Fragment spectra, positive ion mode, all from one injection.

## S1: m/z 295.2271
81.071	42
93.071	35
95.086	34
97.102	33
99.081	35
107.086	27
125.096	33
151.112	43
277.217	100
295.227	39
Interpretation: The ion is C18H31O3+. Estimated probability 1.00. It comes off at 9.2 min.
Assigned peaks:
- 81.071: C6H9+
- 93.071: C7H9+
- 95.086: C7H11+
- 97.102: C7H13+
- 99.081: C6H11O+
- 107.086: C8H11+
- 125.096: C8H13O+
- 151.112: C10H15O+
- 277.217: C18H29O2+ (H2O lost)
- 295.227: C18H31O3+ precursor

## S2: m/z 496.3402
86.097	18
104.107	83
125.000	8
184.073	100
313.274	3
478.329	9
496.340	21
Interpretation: [M+H]+ of LPC 16:0, C24H50NO7P (rule-based lipid annotation). It comes off at 9.4 min.
Assigned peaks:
- 86.097: C5H12N+
- 104.107: C5H14NO+
- 125.000: C2H6O4P+
- 184.073: C5H15NO4P+
- 478.329: C24H49NO6P+ (H2O lost)
- 496.340: C24H51NO7P+ precursor

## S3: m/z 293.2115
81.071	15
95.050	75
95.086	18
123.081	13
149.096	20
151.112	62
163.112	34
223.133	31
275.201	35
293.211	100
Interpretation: The ion is C18H29O3+. Estimated probability 1.00. It comes off at 9.2 min.
Assigned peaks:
- 81.071: C6H9+
- 95.050: C6H7O+
- 95.086: C7H11+
- 123.081: C8H11O+
- 149.096: C10H13O+
- 151.112: C10H15O+
- 163.112: C11H15O+
- 223.133: C13H19O3+ (C5H10 lost)
- 275.201: C18H27O2+ (H2O lost)
- 293.211: C18H29O3+ precursor

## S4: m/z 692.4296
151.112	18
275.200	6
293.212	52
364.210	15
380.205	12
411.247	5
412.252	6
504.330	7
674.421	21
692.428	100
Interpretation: Best formula C38H54FN7O4 as [M+H]+; not identified further. It comes off at 9.2 min.
Assigned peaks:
- 151.112: C10H15O+
- 411.247: C25H32FN2O2+
- 674.421: C38H53FN7O3+ (H2O lost)
- 692.428: C38H55FN7O4+ precursor

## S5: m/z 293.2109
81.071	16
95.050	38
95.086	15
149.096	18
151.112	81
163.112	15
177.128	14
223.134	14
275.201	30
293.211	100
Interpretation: The ion is C18H29O3+. Estimated probability 1.00. It comes off at 8.8 min.
Assigned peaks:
- 81.071: C6H9+
- 95.050: C6H7O+
- 95.086: C7H11+
- 151.112: C10H15O+
- 163.112: C11H15O+
- 177.128: C12H17O+
- 223.134: C13H19O3+ (C5H10 lost)
- 275.201: C18H27O2+ (H2O lost)
- 293.211: C18H29O3+ precursor

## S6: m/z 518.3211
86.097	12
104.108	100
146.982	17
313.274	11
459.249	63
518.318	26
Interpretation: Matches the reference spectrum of LPC 16:0: C24H50NO7P, ion [M+Na]+. Branching and the place of the chain on the backbone are not determined. Compound class: lysophosphatidylcholine. It comes off at 9.5 min.
Assigned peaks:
- 86.097: C5H12N+
- 104.108: C5H14NO+
- 146.982: C2H5NaO4P+
- 313.274: C19H37O3+
- 459.249: C21H41NaO7P+ (C3H9N lost)
- 518.318: C24H50NNaO7P+ precursor

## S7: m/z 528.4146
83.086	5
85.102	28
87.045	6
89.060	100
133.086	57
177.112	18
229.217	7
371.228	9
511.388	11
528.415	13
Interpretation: C26H58NO9+; most likely C26H54O9 as [M+NH4]+. No structure assigned. Class: Organooxygen compounds. Estimated probability 0.99. It comes off at 9.5 min.
Chance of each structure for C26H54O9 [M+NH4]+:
- CCCCCCCCCCOCCOCCOCCOCCOCCOCCOCCOCCO (46%)
- CC(C)CCCCCCCOCCOCCOCCOCCOCCOCCOCCOCCO (5%)
- none of these (49%)
Assigned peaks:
- 83.086: C6H11+
- 85.102: C6H13+
- 87.045: C4H7O2+
- 89.060: C4H9O2+
- 133.086: C6H13O3+
- 177.112: C8H17O4+
- 229.217: C14H29O2+
- 371.228: C16H35O9+
- 511.388: C26H55O9+ (NH3 lost)
- 528.415: C26H58NO9+ precursor

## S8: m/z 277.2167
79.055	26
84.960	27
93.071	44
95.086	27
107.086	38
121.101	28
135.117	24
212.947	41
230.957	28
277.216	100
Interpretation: The ion is C18H29O2+. Estimated probability 1.00. It comes off at 8.6 min.
Assigned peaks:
- 79.055: C6H7+
- 93.071: C7H9+
- 95.086: C7H11+
- 107.086: C8H11+
- 121.101: C9H13+
- 135.117: C10H15+
- 277.216: C18H29O2+ precursor

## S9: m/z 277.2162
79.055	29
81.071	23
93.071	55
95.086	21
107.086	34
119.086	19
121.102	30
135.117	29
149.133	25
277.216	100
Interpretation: The ion is C18H29O2+. Estimated probability 1.00. It comes off at 9.2 min.
Assigned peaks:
- 79.055: C6H7+
- 81.071: C6H9+
- 93.071: C7H9+
- 95.086: C7H11+
- 107.086: C8H11+
- 119.086: C9H11+
- 121.102: C9H13+
- 135.117: C10H15+
- 149.133: C11H17+
- 277.216: C18H29O2+ precursor

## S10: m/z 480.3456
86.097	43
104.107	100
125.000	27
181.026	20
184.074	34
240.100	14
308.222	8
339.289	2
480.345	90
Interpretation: C24H51NO6P+; most likely C24H50NO6P as [M+H]+. No structure assigned. Class: Glycerophospholipids. Estimated probability 0.97. It comes off at 9.5 min.
Assigned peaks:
- 86.097: C5H12N+
- 104.107: C5H14NO+
- 125.000: C2H6O4P+
- 181.026: C5H10O5P+
- 184.074: C5H15NO4P+
- 240.100: C8H19NO5P+
- 480.345: C24H51NO6P+ precursor

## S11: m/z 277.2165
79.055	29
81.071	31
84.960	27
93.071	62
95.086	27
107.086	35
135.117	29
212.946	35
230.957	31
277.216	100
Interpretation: The ion is C18H29O2+. Estimated probability 1.00. It comes off at 8.8 min.
Assigned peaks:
- 79.055: C6H7+
- 81.071: C6H9+
- 93.071: C7H9+
- 95.086: C7H11+
- 107.086: C8H11+
- 135.117: C10H15+
- 277.216: C18H29O2+ precursor

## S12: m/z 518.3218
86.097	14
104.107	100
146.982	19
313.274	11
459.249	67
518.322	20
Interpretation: Lipid LPC 16:0 (C24H50NO7P, [M+Na]+), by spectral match. (lysophosphatidylcholine). It comes off at 9.4 min.
Assigned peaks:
- 86.097: C5H12N+
- 104.107: C5H14NO+
- 146.982: C2H5NaO4P+
- 313.274: C19H37O3+
- 459.249: C21H41NaO7P+ (C3H9N lost)
- 518.322: C24H50NNaO7P+ precursor

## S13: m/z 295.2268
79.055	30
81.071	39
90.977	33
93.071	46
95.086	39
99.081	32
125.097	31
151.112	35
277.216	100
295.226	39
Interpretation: The ion is C18H31O3+. Estimated probability 1.00. It comes off at 8.9 min.
Assigned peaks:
- 79.055: C6H7+
- 81.071: C6H9+
- 93.071: C7H9+
- 95.086: C7H11+
- 99.081: C6H11O+
- 125.097: C8H13O+
- 151.112: C10H15O+
- 277.216: C18H29O2+ (H2O lost)
- 295.226: C18H31O3+ precursor

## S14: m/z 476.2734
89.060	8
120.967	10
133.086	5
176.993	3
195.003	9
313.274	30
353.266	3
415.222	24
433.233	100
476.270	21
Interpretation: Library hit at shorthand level: LPE 16:0 | C21H44NO7P | [M+Na]+. Class: lysophosphatidylethanolamine. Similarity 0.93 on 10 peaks. It comes off at 9.4 min.
Assigned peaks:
- 176.993: C3H7NaO5P+
- 195.003: C3H9NaO6P+
- 313.274: C19H37O3+
- 353.266: C19H38NaO4+
- 415.222: C19H37NaO6P+ (C2H7NO lost)
- 433.233: C19H39NaO7P+ (C2H5N lost)

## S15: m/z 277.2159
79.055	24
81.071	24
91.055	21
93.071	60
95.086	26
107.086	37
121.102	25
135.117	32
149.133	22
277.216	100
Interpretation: The ion is C18H29O2+. Estimated probability 1.00. It comes off at 9.3 min.
Assigned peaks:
- 79.055: C6H7+
- 81.071: C6H9+
- 91.055: C7H7+
- 93.071: C7H9+
- 95.086: C7H11+
- 107.086: C8H11+
- 121.102: C9H13+
- 135.117: C10H15+
- 149.133: C11H17+
- 277.216: C18H29O2+ precursor

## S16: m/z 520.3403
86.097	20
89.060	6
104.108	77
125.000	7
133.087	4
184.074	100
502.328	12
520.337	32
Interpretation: Level 3: LPC 18:2 | C26H50NO7P | [M+H]+. It comes off at 9.2 min.
Assigned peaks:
- 86.097: C5H12N+
- 104.108: C5H14NO+
- 125.000: C2H6O4P+
- 184.074: C5H15NO4P+
- 520.337: C26H51NO7P+ precursor

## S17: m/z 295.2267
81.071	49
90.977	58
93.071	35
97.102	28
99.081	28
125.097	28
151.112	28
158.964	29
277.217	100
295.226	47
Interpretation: The ion is C18H31O3+. Estimated probability 1.00. It comes off at 8.7 min.
Assigned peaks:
- 81.071: C6H9+
- 93.071: C7H9+
- 97.102: C7H13+
- 99.081: C6H11O+
- 125.097: C8H13O+
- 151.112: C10H15O+
- 277.217: C18H29O2+ (H2O lost)
- 295.226: C18H31O3+ precursor

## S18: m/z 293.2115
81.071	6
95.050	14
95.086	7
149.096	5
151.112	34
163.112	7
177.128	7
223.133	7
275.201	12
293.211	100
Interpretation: The ion is C18H29O3+. Estimated probability 1.00. It comes off at 9.3 min.
Assigned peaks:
- 81.071: C6H9+
- 95.050: C6H7O+
- 95.086: C7H11+
- 149.096: C10H13O+
- 151.112: C10H15O+
- 163.112: C11H15O+
- 177.128: C12H17O+
- 223.133: C13H19O3+ (C5H10 lost)
- 275.201: C18H27O2+ (H2O lost)
- 293.211: C18H29O3+ precursor

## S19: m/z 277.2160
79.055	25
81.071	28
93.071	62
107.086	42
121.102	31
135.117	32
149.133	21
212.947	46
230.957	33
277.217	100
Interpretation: The ion is C18H29O2+. Estimated probability 1.00. It comes off at 8.7 min.
Assigned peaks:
- 79.055: C6H7+
- 81.071: C6H9+
- 93.071: C7H9+
- 107.086: C8H11+
- 121.102: C9H13+
- 135.117: C10H15+
- 149.133: C11H17+
- 277.217: C18H29O2+ precursor

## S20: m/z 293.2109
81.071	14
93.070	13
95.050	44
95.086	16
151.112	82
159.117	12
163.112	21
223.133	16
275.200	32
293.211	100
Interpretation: The ion is C18H29O3+. Estimated probability 1.00. It comes off at 9.0 min.
Assigned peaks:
- 81.071: C6H9+
- 93.070: C7H9+
- 95.050: C6H7O+
- 95.086: C7H11+
- 151.112: C10H15O+
- 159.117: C12H15+
- 163.112: C11H15O+
- 223.133: C13H19O3+ (C5H10 lost)
- 293.211: C18H29O3+ precursor

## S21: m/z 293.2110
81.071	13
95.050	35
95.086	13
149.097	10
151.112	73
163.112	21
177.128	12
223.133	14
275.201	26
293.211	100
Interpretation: The ion is C18H29O3+. Estimated probability 1.00. It comes off at 9.1 min.
Assigned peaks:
- 81.071: C6H9+
- 95.050: C6H7O+
- 95.086: C7H11+
- 149.097: C10H13O+
- 151.112: C10H15O+
- 163.112: C11H15O+
- 177.128: C12H17O+
- 223.133: C13H19O3+ (C5H10 lost)
- 275.201: C18H27O2+ (H2O lost)
- 293.211: C18H29O3+ precursor

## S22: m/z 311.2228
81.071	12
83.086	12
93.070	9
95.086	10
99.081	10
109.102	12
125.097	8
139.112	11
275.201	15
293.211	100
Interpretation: The ion is C18H31O4+. Estimated probability 1.00. It comes off at 9.3 min.
Assigned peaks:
- 81.071: C6H9+
- 83.086: C6H11+
- 93.070: C7H9+
- 95.086: C7H11+
- 99.081: C6H11O+
- 109.102: C8H13+
- 125.097: C8H13O+
- 139.112: C9H15O+
- 275.201: C18H27O2+ (2 H2O lost)
- 293.211: C18H29O3+ (H2O lost)

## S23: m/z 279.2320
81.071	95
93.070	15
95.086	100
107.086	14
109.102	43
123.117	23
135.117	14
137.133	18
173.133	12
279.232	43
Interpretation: Lipid FA 18:3 (C18H30O2, [M+H]+), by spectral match. Class: fatty acid. It comes off at 9.6 min.
Assigned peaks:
- 81.071: C6H9+
- 93.070: C7H9+
- 95.086: C7H11+
- 107.086: C8H11+
- 109.102: C8H13+
- 123.117: C9H15+
- 135.117: C10H15+
- 137.133: C10H17+
- 279.232: C18H31O2+ precursor

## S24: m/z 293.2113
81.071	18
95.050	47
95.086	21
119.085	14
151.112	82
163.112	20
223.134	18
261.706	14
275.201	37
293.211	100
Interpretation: The ion is C18H29O3+. Estimated probability 1.00. It comes off at 8.6 min.
Assigned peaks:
- 81.071: C6H9+
- 95.050: C6H7O+
- 95.086: C7H11+
- 119.085: C9H11+
- 151.112: C10H15O+
- 163.112: C11H15O+
- 223.134: C13H19O3+ (C5H10 lost)
- 275.201: C18H27O2+ (H2O lost)
- 293.211: C18H29O3+ precursor

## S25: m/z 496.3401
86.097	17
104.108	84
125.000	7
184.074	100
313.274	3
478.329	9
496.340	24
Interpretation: Fragments are those of a lysophosphatidylcholine. Mass fits LPC 16:0, C24H50NO7P, as [M+H]+. It comes off at 9.5 min.
Assigned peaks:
- 86.097: C5H12N+
- 104.108: C5H14NO+
- 125.000: C2H6O4P+
- 184.074: C5H15NO4P+
- 478.329: C24H49NO6P+ (H2O lost)
- 496.340: C24H51NO7P+ precursor

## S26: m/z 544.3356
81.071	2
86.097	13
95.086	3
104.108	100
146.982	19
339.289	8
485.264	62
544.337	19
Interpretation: C26H52NO7P, seen as [M+Na]+: LPC 18:1. Class: lysophosphatidylcholine. It comes off at 9.6 min.
Assigned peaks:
- 81.071: C6H9+
- 86.097: C5H12N+
- 95.086: C7H11+
- 104.108: C5H14NO+
- 146.982: C2H5NaO4P+
- 485.264: C23H43NaO7P+ (C3H9N lost)
- 544.337: C26H52NNaO7P+ precursor

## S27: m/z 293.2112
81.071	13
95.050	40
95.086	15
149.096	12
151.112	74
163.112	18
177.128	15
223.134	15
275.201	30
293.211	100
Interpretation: The ion is C18H29O3+. Estimated probability 1.00. It comes off at 9.5 min.
Assigned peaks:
- 81.071: C6H9+
- 95.050: C6H7O+
- 95.086: C7H11+
- 149.096: C10H13O+
- 151.112: C10H15O+
- 163.112: C11H15O+
- 177.128: C12H17O+
- 223.134: C13H19O3+ (C5H10 lost)
- 275.201: C18H27O2+ (H2O lost)
- 293.211: C18H29O3+ precursor

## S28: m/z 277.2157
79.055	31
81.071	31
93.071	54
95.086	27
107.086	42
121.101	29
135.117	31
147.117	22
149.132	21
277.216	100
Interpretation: The ion is C18H29O2+. Estimated probability 1.00. It comes off at 9.1 min.
Assigned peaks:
- 79.055: C6H7+
- 81.071: C6H9+
- 93.071: C7H9+
- 95.086: C7H11+
- 107.086: C8H11+
- 121.101: C9H13+
- 135.117: C10H15+
- 147.117: C11H15+
- 149.132: C11H17+
- 277.216: C18H29O2+ precursor

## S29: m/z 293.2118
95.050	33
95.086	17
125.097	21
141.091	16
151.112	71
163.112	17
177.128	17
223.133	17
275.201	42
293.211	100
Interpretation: The ion is C18H29O3+. Estimated probability 1.00. It comes off at 9.4 min.
Assigned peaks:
- 95.050: C6H7O+
- 95.086: C7H11+
- 125.097: C8H13O+
- 141.091: C8H13O2+
- 151.112: C10H15O+
- 163.112: C11H15O+
- 177.128: C12H17O+
- 223.133: C13H19O3+ (C5H10 lost)
- 275.201: C18H27O2+ (H2O lost)
- 293.211: C18H29O3+ precursor

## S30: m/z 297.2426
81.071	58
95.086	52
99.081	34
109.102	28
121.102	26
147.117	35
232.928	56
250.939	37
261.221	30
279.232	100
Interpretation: The ion is C18H33O3+. Estimated probability 1.00. It comes off at 8.7 min.
Assigned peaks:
- 81.071: C6H9+
- 95.086: C7H11+
- 99.081: C6H11O+
- 109.102: C8H13+
- 121.102: C9H13+
- 147.117: C11H15+
- 261.221: C18H29O+ (2 H2O lost)
- 279.232: C18H31O2+ (H2O lost)

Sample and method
Source: Mus musculus
Instrument: Q Exactive
Method: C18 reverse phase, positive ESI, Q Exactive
Extract: methanol-water (4:1)
Time: day 75
Treatment: iron-enriched diet (0.6% Fe)
Material: feces
Health: healthy
Dataset: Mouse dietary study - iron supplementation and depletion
Keywords: Dietary study, iron, metals
Accession: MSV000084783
